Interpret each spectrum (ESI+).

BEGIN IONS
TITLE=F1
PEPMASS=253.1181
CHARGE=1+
107.0493 999 C7H7O+
130.0497 254 C5H8NO3+
84.0449 142 C4H6NO+
120.0811 94 C8H10N+
108.0527 91
147.0742 24
136.0750 23
END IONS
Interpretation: Ion C12H17N2O4+, likely [M+H]+ of C12H16N2O4; structure open. tR 27 s.
Chance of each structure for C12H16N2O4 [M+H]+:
  0.18 NC(CCC(=O)NCc1ccc(O)cc1)C(=O)O
  0.08 NC(=O)CCC(NCc1ccc(O)cc1)C(=O)O
  0.74 none of these

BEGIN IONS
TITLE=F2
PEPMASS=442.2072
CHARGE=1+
221.0800 999 C12H13O4+
383.1326 268 C18H23O9+
222.0835 109
177.0548 91 C10H9O3+
442.2025 41 C21H32NO9+ (precursor)
384.1343 40
END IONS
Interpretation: Ion C21H32NO9+, likely [M]+ of C21H32NO9; structure open. Class: Cinnamic acids and derivatives. tR 114 s.
Chance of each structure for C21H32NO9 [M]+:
  0.19 COc1cc(C=CC(=O)OCC[N+](C)(C)C)ccc1OC1OC(CO)C(O)C(O)C1O (in silico)
  0.81 none of these

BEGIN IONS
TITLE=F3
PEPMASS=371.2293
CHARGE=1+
129.1023 999 C6H13N2O+
84.0826 194
240.1322 118
258.1464 107
139.0875 74 C7H11N2O+
371.2286 60 C17H31N4O5+ (precursor)
130.1065 55
223.1062 55
84.0452 53 C4H6NO+
260.1950 53
END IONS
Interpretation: Ion formula C17H31N4O5+; adduct and structure open. tR 124 s.
Chance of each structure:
  0.06 Glu-Lys-Leu, CC(C)CC(NC(=O)C(CCCCN)NC(=O)C(N)CCC(=O)O)C(=O)O as [M+H-H2O]+
  0.04 CC(C)CC(NC(=O)C(CCCCN)NC(=O)C1CCC(=O)N1)C(=O)O as [M+H]+ (in silico)
  0.04 Glu-Lys-Ile, CCC(C)C(NC(=O)C(CCCCN)NC(=O)C(N)CCC(=O)O)C(=O)O as [M+H-H2O]+
  0.86 none of these

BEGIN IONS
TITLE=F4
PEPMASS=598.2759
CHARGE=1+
598.2761 999 C31H40N3O9+ (precursor)
436.2234 707 C25H30N3O4+
348.1237 340 C21H18NO4+
265.0856 334 C17H13O3+
419.1985 194
437.2285 173
581.2485 162 C31H37N2O9+
291.0645 102 C18H11O4+
349.1272 71
266.0880 70
END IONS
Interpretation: Ion C31H40N3O9+, likely [M+H]+ of C31H39N3O9; structure open. Class: Organooxygen compounds. tR 174 s.
Chance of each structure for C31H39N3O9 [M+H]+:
  0.46 O=C1C=Cc2ccc(OC3OC(CO)C(O)C(O)C3O)c(c2)Oc2ccc(cc2)C=CC(=O)NCCCNCCCCN1
  0.06 O=C1C=Cc2ccc(cc2)Oc2cc(ccc2OC2OC(CO)C(O)C(O)C2O)C=CC(=O)NCCCNCCCCN1 (in silico)
  0.48 none of these

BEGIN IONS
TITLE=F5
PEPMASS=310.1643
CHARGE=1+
251.0908 999 C13H15O5+ (*CCOC(=O)C=Cc1cc(OC)c(O)c(OC)c1)
207.0644 213 C11H11O4+ (*C(=O)C=Cc1cc(OC)c(O)c(OC)c1)
175.0384 212
252.0943 133
147.0435 73 C9H7O2+ coumaroyl acylium
119.0490 34 C8H7O+
236.0669 30
208.0678 24
176.0421 23
END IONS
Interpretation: [M]+ of Sinapine (C16H24NO5); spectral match. COc1cc(C=CC(=O)OCC[N+](C)(C)C)cc(OC)c1O. tR 186 s.

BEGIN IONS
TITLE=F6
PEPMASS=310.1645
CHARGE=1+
251.0907 999 C13H15O5+ (*CCOC(=O)C=Cc1cc(OC)c(O)c(OC)c1)
175.0384 397
207.0645 361 C11H11O4+ (*C(=O)C=Cc1cc(OC)c(O)c(OC)c1)
147.0433 164 C9H7O2+ coumaroyl acylium
252.0941 146
119.0489 85 C8H7O+
236.0670 47
176.0418 45
208.0678 39
164.0460 36
END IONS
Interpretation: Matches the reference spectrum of Sinapine. Formula C16H24NO5, ion [M]+, structure COc1cc(C=CC(=O)OCC[N+](C)(C)C)cc(OC)c1O. No standard was run, so an isomer is possible. tR 187 s.

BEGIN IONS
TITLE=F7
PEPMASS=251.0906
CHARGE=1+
175.0381 999 C10H7O3+
147.0434 767 C9H7O2+
251.0905 598 C13H15O5+ (precursor)
207.0643 532 C11H11O4+
119.0491 414 C8H7O+
179.0694 155 C10H11O3+
91.0549 145
164.0459 142 C9H8O3+•
176.0420 84
163.0383 78 C9H7O3+
END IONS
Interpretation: Level 3: related to the [M+H]+ ion of Sinapic acid, COc1cc(C=CC(=O)O)cc(OC)c1O, with +C2H2 (+26.0157 Da). Formula C13H14O5, [M+H]+. Suggests C2H2 more (two carbons and a double bond). Treat the relationship as a lead only. Possibly an in-source product of F5. tR 187 s.

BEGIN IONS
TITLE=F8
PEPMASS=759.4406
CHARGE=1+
448.2191 999 C21H30N5O6+
226.1178 393 C10H16N3O3+
449.2210 292
199.1431 125 C10H19N2O2+
759.4397 84 C37H59N8O9+ (precursor)
283.1394 74
431.1916 73 C21H27N4O6+
351.1674 70
561.3029 61
198.1236 54 C9H16N3O2+
END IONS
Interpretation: Ion C37H59N8O9+, likely [M+H]+ of C37H58N8O9; structure open. tR 250 s.

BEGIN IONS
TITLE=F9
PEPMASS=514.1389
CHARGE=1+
311.1724 999
252.0999 861
167.0695 647 C9H11O3+
251.0893 304 C14H13F2O2+
343.1586 283
180.0777 207
198.0337 188
209.0783 148 C12H11F2O+
253.1015 129
197.0263 126
END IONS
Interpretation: Level 4: C18H27F2N3O10P+. tR 290 s.

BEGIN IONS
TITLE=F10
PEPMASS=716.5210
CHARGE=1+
575.5032 999 C37H67O4+
576.5061 408
577.5117 162
263.2401 69
578.5224 43
109.1024 40
239.2347 38
END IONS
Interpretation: Lipid: PE 34:2 (C39H74NO8P, [M+H]+). tR 576 s.

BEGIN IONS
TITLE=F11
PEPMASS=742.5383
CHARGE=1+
601.5198 999 C39H69O4+
603.5311 530 C39H71O4+
602.5223 524
604.5338 158
306.2804 149 C20H36NO+
164.0070 133
265.2505 133
739.4992 118
598.4872 99
308.2977 71
END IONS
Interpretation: PE 36:3, C41H76NO8P, [M+H]+; phosphatidylethanolamine by its class-specific fragments. tR 584 s.

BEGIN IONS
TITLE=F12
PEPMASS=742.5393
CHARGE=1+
601.5207 999 C39H69O4+
602.5231 490
603.5302 399
265.2506 101
306.2779 88 C20H36NO+
308.2928 88 C20H38NO+
604.5353 75
263.2372 70 C18H31O+
599.5037 55 C39H67O4+
739.5117 40
END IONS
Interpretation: Lipid: PE 36:3 (C41H76NO8P, [M+H]+). Sum composition; the individual chains are not resolved. tR 587 s.

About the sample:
Source given for the study: food metagenome
Mass spectrometer: maXis
Run details: method: C18 reverse phase UHPLC, ESI positive, Bruker maXis impact HD; food category: food_source_complex; extract: ethanol-water (19:1); setting: solid material, frozen; material: Mustard
Data set: GFOP - Food - Beverage - Data set 1
